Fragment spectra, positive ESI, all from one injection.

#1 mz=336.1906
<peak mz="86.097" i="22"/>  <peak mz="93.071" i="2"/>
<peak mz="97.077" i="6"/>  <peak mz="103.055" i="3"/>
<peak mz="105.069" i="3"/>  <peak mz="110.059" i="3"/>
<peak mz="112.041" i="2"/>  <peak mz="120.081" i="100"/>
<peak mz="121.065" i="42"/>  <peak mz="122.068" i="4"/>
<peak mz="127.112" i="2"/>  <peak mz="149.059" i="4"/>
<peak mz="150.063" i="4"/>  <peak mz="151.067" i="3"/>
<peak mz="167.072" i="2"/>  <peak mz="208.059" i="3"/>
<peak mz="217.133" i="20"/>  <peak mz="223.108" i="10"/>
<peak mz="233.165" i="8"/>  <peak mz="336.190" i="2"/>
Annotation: C17H26N3O4+; most likely C17H25N3O4 as [M+H]+. No structure assigned. tR 3.4 min.
Annotated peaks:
336.190 = C17H26N3O4+ (precursor)
233.165 = C14H21N2O+
223.108 = C11H15N2O3+
217.133 = C13H17N2O+
121.065 = C8H9O+
120.081 = C8H10N+
97.077 = C5H9N2+
86.097 = C5H12N+
Possible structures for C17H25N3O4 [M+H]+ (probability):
Leu-Gly-Phe, CC(C)CC(N)C(=O)NCC(=O)NC(Cc1ccccc1)C(=O)O (0.10)
Leu-Phe-Gly, CC(C)CC(N)C(=O)NC(Cc1ccccc1)C(=O)NCC(=O)O (0.05)
Gly-Leu-Phe, CC(C)CC(NC(=O)CN)C(=O)NC(Cc1ccccc1)C(=O)O (0.05)
none of these (0.80)

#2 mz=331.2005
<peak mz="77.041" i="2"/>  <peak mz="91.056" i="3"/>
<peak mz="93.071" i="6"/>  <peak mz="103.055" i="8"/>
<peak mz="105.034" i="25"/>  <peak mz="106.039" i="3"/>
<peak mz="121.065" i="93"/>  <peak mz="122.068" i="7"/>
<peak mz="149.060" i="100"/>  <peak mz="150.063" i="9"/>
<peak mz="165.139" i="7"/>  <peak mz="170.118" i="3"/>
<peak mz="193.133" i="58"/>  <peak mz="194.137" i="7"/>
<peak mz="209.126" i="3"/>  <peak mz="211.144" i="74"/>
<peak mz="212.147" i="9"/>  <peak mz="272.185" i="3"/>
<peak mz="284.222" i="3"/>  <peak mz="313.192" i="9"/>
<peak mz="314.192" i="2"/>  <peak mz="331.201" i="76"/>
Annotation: C19H27N2O3+; most likely C19H26N2O3 as [M+H]+. No structure assigned. tR 3.4 min.
Annotated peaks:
331.201 = C19H27N2O3+ (precursor)
313.192 = C19H25N2O2+ (loss of H2O)
211.144 = C11H19N2O2+
193.133 = C11H17N2O+
165.139 = C10H17N2+
149.060 = C9H9O2+
121.065 = C8H9O+
105.034 = C7H5O+
103.055 = C8H7+
93.071 = C7H9+

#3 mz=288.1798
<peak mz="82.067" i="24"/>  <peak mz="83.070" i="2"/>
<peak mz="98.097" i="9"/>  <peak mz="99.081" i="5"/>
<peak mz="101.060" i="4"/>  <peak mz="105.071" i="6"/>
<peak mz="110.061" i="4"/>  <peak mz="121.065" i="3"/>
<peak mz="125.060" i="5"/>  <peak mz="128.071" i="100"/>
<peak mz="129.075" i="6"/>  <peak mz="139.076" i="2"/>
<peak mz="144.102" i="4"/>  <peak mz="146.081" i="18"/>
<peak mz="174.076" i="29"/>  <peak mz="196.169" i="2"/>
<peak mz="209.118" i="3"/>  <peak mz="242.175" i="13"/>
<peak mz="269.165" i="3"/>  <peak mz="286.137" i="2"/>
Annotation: C14H26NO5+; most likely C14H25NO5 as [M+H]+. No structure assigned. tR 3.4 min.
Annotated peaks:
242.175 = C13H24NO3+ (loss of CH2O2)
174.076 = C7H12NO4+
146.081 = C6H12NO3+
128.071 = C6H10NO2+
125.060 = C7H9O2+
110.061 = C6H8NO+
105.071 = C8H9+
101.060 = C5H9O2+
99.081 = C6H11O+
98.097 = C6H12N+
82.067 = C5H8N+

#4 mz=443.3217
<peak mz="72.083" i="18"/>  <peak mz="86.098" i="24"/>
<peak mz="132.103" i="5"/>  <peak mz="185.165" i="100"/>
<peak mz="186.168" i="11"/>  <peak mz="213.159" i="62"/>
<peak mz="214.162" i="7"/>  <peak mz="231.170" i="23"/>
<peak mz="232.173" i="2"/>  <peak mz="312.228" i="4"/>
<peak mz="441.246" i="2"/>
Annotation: C22H43N4O5+; most likely C22H42N4O5 as [M+H]+. No structure assigned. tR 3.6 min.
Annotated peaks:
231.170 = C11H23N2O3+
213.159 = C11H21N2O2+
185.165 = C10H21N2O+
132.103 = C6H14NO2+
86.098 = C5H12N+

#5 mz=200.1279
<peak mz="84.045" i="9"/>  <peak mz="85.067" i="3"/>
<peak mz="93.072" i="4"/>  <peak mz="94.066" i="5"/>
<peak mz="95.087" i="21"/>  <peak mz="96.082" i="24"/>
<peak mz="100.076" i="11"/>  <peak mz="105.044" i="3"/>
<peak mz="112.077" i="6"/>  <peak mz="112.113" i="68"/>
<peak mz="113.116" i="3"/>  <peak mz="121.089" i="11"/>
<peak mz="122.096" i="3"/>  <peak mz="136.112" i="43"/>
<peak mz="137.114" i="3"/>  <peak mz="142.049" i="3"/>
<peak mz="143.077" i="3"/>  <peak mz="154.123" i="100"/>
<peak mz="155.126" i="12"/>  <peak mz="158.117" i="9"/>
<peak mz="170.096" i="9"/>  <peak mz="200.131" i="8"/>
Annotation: C10H18NO3+; most likely C10H17NO3 as [M+H]+. No structure assigned. Class: Carboxylic acids and derivatives. tR 3.6 min.
Annotated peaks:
200.131 = C10H18NO3+ (precursor)
154.123 = C9H16NO+ (loss of CH2O2)
136.112 = C9H14N+ (loss of CH2O2 + H2O)
121.089 = C8H11N+•
112.113 = C7H14N+ (loss of C3H4O3)
112.077 = C6H10NO+ (loss of C4H8O2)
100.076 = C5H10NO+
96.082 = C6H10N+
95.087 = C7H11+
94.066 = C6H8N+
84.045 = C4H6NO+
Possible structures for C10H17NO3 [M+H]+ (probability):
3-methyl-2-[[(Z)-4-oxopent-2-en-2-yl]amino]butanoic acid, CC(=O)C=C(C)NC(C(=O)O)C(C)C (0.45)
none of these (0.55)

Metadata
Source: Homo sapiens
Acquired on: maXis
Preparation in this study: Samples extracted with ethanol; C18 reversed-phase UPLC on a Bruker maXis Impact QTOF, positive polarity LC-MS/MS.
Run details: method: C18 RP-UPLC maXis Impact positive mode; clinical group: healthy late preterm infant; material: feces
